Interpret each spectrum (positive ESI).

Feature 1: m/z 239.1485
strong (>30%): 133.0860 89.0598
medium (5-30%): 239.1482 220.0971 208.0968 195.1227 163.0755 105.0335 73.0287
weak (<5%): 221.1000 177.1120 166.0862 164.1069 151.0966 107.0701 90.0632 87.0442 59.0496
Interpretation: The ion is C10H23O6+. May be an in-source fragment. (p = 1.00). Observed at 0.4 min.
Peak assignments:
- 59.0496: C3H7O+
- 73.0287: C3H5O2+
- 89.0598: C4H9O2+
- 105.0335: C7H5O+
- 133.0860: C6H13O3+
- 177.1120: C8H17O4+ loss of C2H6O2
- 195.1227: C8H19O5+ loss of C2H4O
- 239.1482: C10H23O6+ (precursor)

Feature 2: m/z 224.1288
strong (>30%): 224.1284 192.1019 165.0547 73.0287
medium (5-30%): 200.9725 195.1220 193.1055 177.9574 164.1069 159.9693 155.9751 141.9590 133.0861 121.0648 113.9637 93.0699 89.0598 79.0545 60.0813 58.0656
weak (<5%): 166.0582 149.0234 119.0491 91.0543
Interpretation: The ion is C12H18NO3+. (p = 0.99). Observed at 0.4 min.
Peak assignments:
- 58.0656: C3H8N+
- 60.0813: C3H10N+
- 73.0287: C3H5O2+
- 79.0545: C6H7+
- 93.0699: C7H9+
- 121.0648: C8H9O+
- 164.1069: C10H14NO+ loss of C2H4O2
- 165.0547: C9H9O3+ loss of C3H9N
- 192.1019: C11H14NO2+ loss of CH4O
- 224.1284: C12H18NO3+ (precursor)

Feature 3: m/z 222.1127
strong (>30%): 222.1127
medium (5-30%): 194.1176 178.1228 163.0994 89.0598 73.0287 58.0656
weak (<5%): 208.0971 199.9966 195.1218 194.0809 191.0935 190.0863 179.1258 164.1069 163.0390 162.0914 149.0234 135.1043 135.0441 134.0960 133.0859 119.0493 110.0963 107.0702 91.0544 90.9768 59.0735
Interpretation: The ion is C12H16NO3+. (p = 0.99). Observed at 0.5 min.
Peak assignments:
- 58.0656: C3H8N+
- 73.0287: C3H5O2+
- 91.0544: C7H7+
- 119.0493: C8H7O+
- 134.0960: C9H12N+ loss of C3H4O3
- 135.0441: C8H7O2+ loss of C4H9NO
- 135.1043: C9H13N+•
- 162.0914: C10H12NO+ loss of C2H4O2
- 163.0390: C9H7O3+ loss of C3H9N
- 163.0994: C10H13NO+•
- 164.1069: C10H14NO+ loss of C2H2O2
- 178.1228: C11H16NO+ loss of CO2
- 190.0863: C11H12NO2+ loss of CH4O
- 191.0935: C11H13NO2+•
- 194.0809: C10H12NO3+ loss of C2H4
- 194.1176: C11H16NO2+ loss of CO
- 208.0971: C11H14NO3+ loss of CH2
- 222.1127: C12H16NO3+ (precursor)

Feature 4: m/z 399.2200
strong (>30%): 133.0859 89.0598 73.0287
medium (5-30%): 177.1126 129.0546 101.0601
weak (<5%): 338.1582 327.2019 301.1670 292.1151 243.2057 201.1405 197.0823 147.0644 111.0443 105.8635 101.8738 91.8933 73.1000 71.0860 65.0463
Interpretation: Likely formula C17H34O10 ([M+H]+, ion C17H35O10+). (p = 0.92). Observed at 0.5 min.
Peak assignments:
- 73.0287: C3H5O2+
- 89.0598: C4H9O2+
- 101.0601: C5H9O2+
- 129.0546: C6H9O3+
- 133.0859: C6H13O3+
- 177.1126: C8H17O4+
Chance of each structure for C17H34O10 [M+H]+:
- O=COCCOCCOCCOCCOCCOCCOCCOCCO (in silico): 0.17
- O=C(O)CCOCCOCCOCCOCCOCCOCCOCCO: 0.15
- other: 0.68

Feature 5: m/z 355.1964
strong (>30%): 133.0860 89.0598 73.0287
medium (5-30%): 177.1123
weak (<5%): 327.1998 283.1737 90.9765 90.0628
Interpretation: Likely formula C15H30O9 ([M+H]+, ion C15H31O9+). (p = 0.98). Observed at 0.6 min.
Peak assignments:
- 73.0287: C3H5O2+
- 89.0598: C4H9O2+
- 133.0860: C6H13O3+
- 177.1123: C8H17O4+
- 283.1737: C12H27O7+ loss of C3H4O2
Chance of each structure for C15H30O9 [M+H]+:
- O=COCCOCCOCCOCCOCCOCCOCCO (in silico): 0.22
- other: 0.78

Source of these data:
Organism: Homo sapiens
MS platform: Q Exactive
Study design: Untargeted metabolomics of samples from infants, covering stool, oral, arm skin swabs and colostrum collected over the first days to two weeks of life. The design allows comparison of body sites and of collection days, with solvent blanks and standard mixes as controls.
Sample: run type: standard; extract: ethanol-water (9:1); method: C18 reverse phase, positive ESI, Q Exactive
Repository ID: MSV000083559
